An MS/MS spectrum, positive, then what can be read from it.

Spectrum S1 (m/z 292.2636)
113.133 = 1.2 C8H17+
135.080 = 5.7 C9H11O+
180.138 = 12.0 C11H18NO+
191.143 = 0.5 C13H19O+
229.123 = 0.5
247.206 = 3.5 C17H27O+
257.154 = 0.9
274.186 = 0.5
275.164 = 1.0
292.264 = 100.0 C19H34NO+ precursor
Result: Likely formula C19H33NO ([M+H]+, ion C19H34NO+). Observed at 513 s.

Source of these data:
Source given for the study: environmental samples
MS platform: Q Exactive
Study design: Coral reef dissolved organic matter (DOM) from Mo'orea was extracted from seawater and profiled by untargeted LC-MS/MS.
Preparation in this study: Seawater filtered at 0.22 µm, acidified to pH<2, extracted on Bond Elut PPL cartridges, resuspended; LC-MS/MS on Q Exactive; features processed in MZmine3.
Setting: coral reef, Mo'orea
Material: seawater DOM (PPL extract)
Method: Q Exactive LC-MS/MS, PPL extract
Study: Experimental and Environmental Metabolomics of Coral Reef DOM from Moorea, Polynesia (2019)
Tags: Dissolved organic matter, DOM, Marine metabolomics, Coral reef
